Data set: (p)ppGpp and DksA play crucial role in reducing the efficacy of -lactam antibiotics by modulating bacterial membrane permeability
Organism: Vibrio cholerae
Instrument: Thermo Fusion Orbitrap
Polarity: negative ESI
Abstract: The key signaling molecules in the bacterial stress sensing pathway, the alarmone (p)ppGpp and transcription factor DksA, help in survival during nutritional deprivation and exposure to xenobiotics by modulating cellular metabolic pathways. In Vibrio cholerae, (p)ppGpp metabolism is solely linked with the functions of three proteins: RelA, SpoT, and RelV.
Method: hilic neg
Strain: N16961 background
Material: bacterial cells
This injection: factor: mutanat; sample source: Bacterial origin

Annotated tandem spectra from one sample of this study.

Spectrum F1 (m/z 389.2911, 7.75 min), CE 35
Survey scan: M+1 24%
# minor [below 10%]
58.921, 240.046, 264.818
# dominant [above 40% of base peak]
59.014 [C2H3O2-]
Identity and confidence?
Composition C21H41O6-; not identified further. Estimated probability 0.97.

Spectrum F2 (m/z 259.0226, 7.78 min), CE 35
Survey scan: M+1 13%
# minor [below 10%]
70.961
# intermediate [10-40%]
181.835, 200.200
# dominant [above 40% of base peak]
78.959 [O3P-], 96.969 [H2O4P-]
Identity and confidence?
C6H12O9P-; most likely C6H13O9P as [M-H]-. No structure assigned. Likely class: Organooxygen compounds. Estimated probability 0.98.
Possible structures for C6H13O9P [M-H]- (probability): Glucose 6-phosphate, O=P(O)(O)OCC1OC(O)C(O)C(O)C1O (23%); other (77%)

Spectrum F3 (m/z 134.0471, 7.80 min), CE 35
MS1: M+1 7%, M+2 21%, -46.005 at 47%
# intermediate [10-40%]
61.952, 68.995
# dominant [above 40% of base peak]
107.036 [C4H3N4-], 134.047 [C5H4N5- precursor]
Which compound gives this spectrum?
Composition C5H4N5-; not identified further. Estimated probability 1.00.

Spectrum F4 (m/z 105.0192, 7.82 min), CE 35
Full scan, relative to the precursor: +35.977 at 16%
# dominant [above 40% of base peak]
59.014 [C2H3O2-]
Identity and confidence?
Composition C3H5O4-; not identified further. Estimated probability 1.00.

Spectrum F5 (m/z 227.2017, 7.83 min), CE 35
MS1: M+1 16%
# minor [below 10%]
51.057, 53.018, 96.925
# intermediate [10-40%]
148.973, 166.983
# dominant [above 40% of base peak]
59.014 [C2H3O2-], 227.201 [C14H27O2- precursor]
Annotation?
C14H27O2-; most likely C14H28O2 as [M-H]-. No structure assigned. Likely class: Fatty Acyls. Estimated probability 0.93.
Possible structures for C14H28O2 [M-H]- (probability): Dodecyl acetate, CCCCCCCCCCCCOC(C)=O (11%); Myristic acid, CCCCCCCCCCCCCC(=O)O (10%); other (79%)

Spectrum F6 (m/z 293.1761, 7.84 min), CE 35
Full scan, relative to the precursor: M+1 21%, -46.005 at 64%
# intermediate [10-40%]
118.973, 179.015, 243.203
# dominant [above 40% of base peak]
96.969, 220.147 [C14H20O2-•], 221.154 [C14H21O2-], 236.105 [C13H16O4-•]
Which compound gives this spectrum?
Composition C17H25O4-; not identified further. Estimated probability 1.00.

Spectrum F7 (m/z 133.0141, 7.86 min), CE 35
# intermediate [10-40%]
66.024, 70.077, 78.897, 133.014 [C4H5O5- precursor]
# dominant [above 40% of base peak]
59.014 [C2H3O2-], 71.014 [C3H3O2-], 72.993 [C2HO3-], 115.003 [C4H3O4-]
What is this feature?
Composition C4H5O5-; not identified further. Estimated probability 1.00.

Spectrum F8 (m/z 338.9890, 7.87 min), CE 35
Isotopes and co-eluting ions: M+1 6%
# minor [below 10%]
74.040, 93.994, 118.950, 131.103, 134.960, 149.973, 154.127, 168.129, 314.769
# intermediate [10-40%]
59.013 [C2H3O2-], 241.012 [C6H10O8P-]
# dominant [above 40% of base peak]
78.959 [O3P-], 96.969 [H2O4P-]
Best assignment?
C6H13O12P2-; most likely C6H14O12P2 as [M-H]-. No structure assigned. Likely class: Organooxygen compounds. Estimated probability 0.94.
Possible structures for C6H14O12P2 [M-H]- (probability): 1,6-di-O-phosphono-fructose, O=C(COP(=O)(O)O)C(O)C(O)C(O)COP(=O)(O)O (18%); Fructose 2,6-bisphosphate, O=P(O)(O)OCC1OC(CO)(OP(=O)(O)O)C(O)C1O (10%); Fosfructose, O=P(O)(O)OCC1OC(O)(COP(=O)(O)O)C(O)C1O (9%); Glucose-1,6-diphosphate, O=P(O)(O)OCC1OC(OP(=O)(O)O)C(O)C(O)C1O (9%); O=C(C(CO)OP(=O)(O)O)C(O)C(O)COP(=O)(O)O (6%); other (48%)

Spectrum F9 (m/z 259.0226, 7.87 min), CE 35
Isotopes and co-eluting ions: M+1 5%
# minor [below 10%]
64.904, 65.945, 79.937
# intermediate [10-40%]
127.067, 137.920
# dominant [above 40% of base peak]
78.959 [O3P-], 96.969 [H2O4P-]
What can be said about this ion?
C6H12O9P-; most likely C6H13O9P as [M-H]-. No structure assigned. Likely class: Organooxygen compounds. Estimated probability 0.99.
Possible structures for C6H13O9P [M-H]- (probability): Glucose 6-phosphate, O=CC(O)C(O)C(O)C(O)COP(=O)(O)O (43%); fructose 1-phosphate, O=C(COP(=O)(O)O)C(O)C(O)C(O)CO (9%); other (48%)

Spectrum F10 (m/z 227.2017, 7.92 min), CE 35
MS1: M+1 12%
# intermediate [10-40%]
148.025, 148.973, 166.983
# dominant [above 40% of base peak]
59.014 [C2H3O2-], 227.201 [C14H27O2- precursor]
Best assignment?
C14H27O2-; most likely C14H28O2 as [M-H]-. No structure assigned. Likely class: Fatty Acyls. Estimated probability 0.94.
Possible structures for C14H28O2 [M-H]- (probability): Dodecyl acetate, CCCCCCCCCCCCOC(C)=O (11%); Myristic acid, CCCCCCCCCCCCCC(=O)O (10%); other (79%)

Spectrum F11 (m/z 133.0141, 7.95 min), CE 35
# intermediate [10-40%]
72.993 [C2HO3-], 133.014 [C4H5O5- precursor]
# dominant [above 40% of base peak]
59.013 [C2H3O2-], 71.013 [C3H3O2-], 115.003 [C4H3O4-]
Annotation?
Composition C4H5O5-; not identified further. Estimated probability 1.00.

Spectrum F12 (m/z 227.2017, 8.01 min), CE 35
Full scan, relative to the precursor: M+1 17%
# minor [below 10%]
50.987, 56.969, 68.995, 113.079, 155.080
# intermediate [10-40%]
148.973, 166.983
# dominant [above 40% of base peak]
59.014 [C2H3O2-], 227.201 [C14H27O2- precursor]
Best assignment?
C14H27O2-; most likely C14H28O2 as [M-H]-. No structure assigned. Likely class: Fatty Acyls. Estimated probability 0.92.
Possible structures for C14H28O2 [M-H]- (probability): Dodecyl acetate, CCCCCCCCCCCCOC(C)=O (11%); Myristic acid, CCCCCCCCCCCCCC(=O)O (10%); other (79%)

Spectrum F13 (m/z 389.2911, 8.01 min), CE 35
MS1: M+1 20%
# minor [below 10%]
57.936, 66.918, 75.920, 92.928, 142.892, 225.145, 285.912, 351.015, 374.044
# dominant [above 40% of base peak]
59.014 [C2H3O2-]
Which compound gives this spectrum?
Composition C21H41O6-; not identified further. Estimated probability 0.91.

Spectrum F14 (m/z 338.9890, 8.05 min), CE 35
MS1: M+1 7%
# minor [below 10%]
89.928, 123.851, 238.254
# intermediate [10-40%]
59.013 [C2H3O2-], 76.008, 109.035, 158.925, 241.011 [C6H10O8P-], 319.803
# dominant [above 40% of base peak]
78.959 [O3P-], 96.969 [H2O4P-]
What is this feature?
C6H13O12P2-; most likely C6H14O12P2 as [M-H]-. No structure assigned. Likely class: Organooxygen compounds. Estimated probability 0.94.
Possible structures for C6H14O12P2 [M-H]- (probability): Fosfructose, O=P(O)(O)OCC1OC(O)(COP(=O)(O)O)C(O)C1O (30%); 1,6-di-O-phosphono-fructose, O=C(COP(=O)(O)O)C(O)C(O)C(O)COP(=O)(O)O (14%); Fructose 2,6-bisphosphate, O=P(O)(O)OCC1OC(CO)(OP(=O)(O)O)C(O)C1O (13%); other (43%)

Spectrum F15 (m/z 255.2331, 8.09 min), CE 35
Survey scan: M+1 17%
# minor [below 10%]
52.000, 75.037, 109.987, 116.972, 192.028
# dominant [above 40% of base peak]
59.014 [C2H3O2-], 255.233 [C16H31O2- precursor]
What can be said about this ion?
Composition C16H31O2-; not identified further. Estimated probability 0.95.
Possible structures for C16H32O2 [M-H]- (probability): tetradecan-2-yl acetate, CCCCCCCCCCCCC(C)OC(C)=O (8%); Tetradecyl acetate, CCCCCCCCCCCCCCOC(C)=O (6%); tetradecan-7-yl acetate, CCCCCCCC(CCCCCC)OC(C)=O (5%); tetradecan-6-yl acetate, CCCCCCCCC(CCCCC)OC(C)=O (4%); other (77%)

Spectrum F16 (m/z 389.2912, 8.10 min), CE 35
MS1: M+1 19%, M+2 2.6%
# minor [below 10%]
74.892, 83.118, 131.051, 219.772, 278.908, 291.131
# dominant [above 40% of base peak]
59.014 [C2H3O2-]
What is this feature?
Composition C21H41O6-; not identified further. Estimated probability 0.90.

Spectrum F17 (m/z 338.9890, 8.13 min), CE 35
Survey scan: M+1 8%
# minor [below 10%]
57.067, 123.866, 185.101, 246.023, 309.750, 326.825, 336.760
# intermediate [10-40%]
59.013 [C2H3O2-], 78.959 [O3P-], 241.011 [C6H10O8P-]
# dominant [above 40% of base peak]
96.969 [H2O4P-]
What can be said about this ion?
C6H13O12P2-; most likely C6H14O12P2 as [M-H]-. No structure assigned. Likely class: Organooxygen compounds. Estimated probability 0.94.
Possible structures for C6H14O12P2 [M-H]- (probability): 1,6-di-O-phosphono-fructose, O=C(COP(=O)(O)O)C(O)C(O)C(O)COP(=O)(O)O (18%); Fructose 2,6-bisphosphate, O=P(O)(O)OCC1OC(CO)(OP(=O)(O)O)C(O)C1O (10%); Fosfructose, O=P(O)(O)OCC1OC(O)(COP(=O)(O)O)C(O)C1O (9%); Glucose-1,6-diphosphate, O=P(O)(O)OCC1OC(OP(=O)(O)O)C(O)C(O)C1O (9%); O=C(C(CO)OP(=O)(O)O)C(O)C(O)COP(=O)(O)O (6%); other (48%)

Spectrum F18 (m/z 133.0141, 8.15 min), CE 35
# intermediate [10-40%]
56.946, 60.889, 65.998, 72.993 [C2HO3-], 78.981, 93.876, 110.894, 115.007
# dominant [above 40% of base peak]
59.014 [C2H3O2-], 71.013 [C3H3O2-], 115.003 [C4H3O4-]
Annotation?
Composition C4H5O5-; not identified further. Estimated probability 1.00.

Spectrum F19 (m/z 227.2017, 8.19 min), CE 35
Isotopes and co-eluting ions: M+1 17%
# minor [below 10%]
66.012, 148.973
# intermediate [10-40%]
103.112 [C6H15O-], 166.983
# dominant [above 40% of base peak]
59.014 [C2H3O2-], 227.201 [C14H27O2- precursor]
Identity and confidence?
C14H27O2-; most likely C14H28O2 as [M-H]-. No structure assigned. Likely class: Fatty Acyls. Estimated probability 0.94.
Possible structures for C14H28O2 [M-H]- (probability): Dodecyl acetate, CCCCCCCCCCCCOC(C)=O (11%); Myristic acid, CCCCCCCCCCCCCC(=O)O (10%); other (79%)

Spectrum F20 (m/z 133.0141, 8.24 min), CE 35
# intermediate [10-40%]
62.905, 98.951, 133.013 [C4H5O5- precursor]
# dominant [above 40% of base peak]
59.014 [C2H3O2-], 71.014 [C3H3O2-], 72.993 [C2HO3-], 115.003 [C4H3O4-]
Best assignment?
Composition C4H5O5-; not identified further. Estimated probability 1.00.

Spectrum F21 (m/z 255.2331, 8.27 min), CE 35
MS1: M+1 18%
# minor [below 10%]
64.931, 153.154, 156.990, 200.885, 230.043
# dominant [above 40% of base peak]
59.014 [C2H3O2-], 255.233 [C16H31O2- precursor]
Identity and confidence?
C16H31O2-; most likely C16H32O2 as [M-H]-. No structure assigned. Estimated probability 0.90.
Possible structures for C16H32O2 [M-H]- (probability): Tetradecyl acetate, CCCCCCCCCCCCCCOC(C)=O (15%); tetradecan-2-yl acetate, CCCCCCCCCCCCC(C)OC(C)=O (6%); tetradecan-7-yl acetate, CCCCCCCC(CCCCCC)OC(C)=O (5%); tetradecan-6-yl acetate, CCCCCCCCC(CCCCC)OC(C)=O (4%); other (70%)

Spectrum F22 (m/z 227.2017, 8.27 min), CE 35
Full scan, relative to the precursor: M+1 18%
# minor [below 10%]
117.916, 120.071, 148.972
# intermediate [10-40%]
166.983
# dominant [above 40% of base peak]
59.014 [C2H3O2-], 227.201 [C14H27O2- precursor]
Identity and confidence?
C14H27O2-; most likely C14H28O2 as [M-H]-. No structure assigned. Likely class: Fatty Acyls. Estimated probability 0.94.
Possible structures for C14H28O2 [M-H]- (probability): Dodecyl acetate, CCCCCCCCCCCCOC(C)=O (11%); Myristic acid, CCCCCCCCCCCCCC(=O)O (10%); other (79%)

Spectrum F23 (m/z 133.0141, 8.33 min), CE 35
# intermediate [10-40%]
94.998 [CH3O5-], 111.845, 116.087, 133.014 [C4H5O5- precursor]
# dominant [above 40% of base peak]
59.014 [C2H3O2-], 71.013 [C3H3O2-], 115.003 [C4H3O4-]
Annotation?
Composition C4H5O5-; not identified further. Estimated probability 1.00.

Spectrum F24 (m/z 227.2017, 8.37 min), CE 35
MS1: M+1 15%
# minor [below 10%]
68.995, 69.031, 69.040, 87.120, 121.991, 136.889, 148.973
# intermediate [10-40%]
166.983
# dominant [above 40% of base peak]
59.014 [C2H3O2-], 227.201 [C14H27O2- precursor]
Annotation?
C14H27O2-; most likely C14H28O2 as [M-H]-. No structure assigned. Likely class: Fatty Acyls. Estimated probability 0.92.
Possible structures for C14H28O2 [M-H]- (probability): Dodecyl acetate, CCCCCCCCCCCCOC(C)=O (11%); Myristic acid, CCCCCCCCCCCCCC(=O)O (10%); other (79%)

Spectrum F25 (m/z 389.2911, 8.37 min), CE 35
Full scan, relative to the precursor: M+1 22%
# minor [below 10%]
89.033, 92.928, 178.845, 259.067, 311.374, 348.767, 355.991
# dominant [above 40% of base peak]
59.014 [C2H3O2-]
Identity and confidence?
Composition C21H41O6-; not identified further. Estimated probability 0.92.
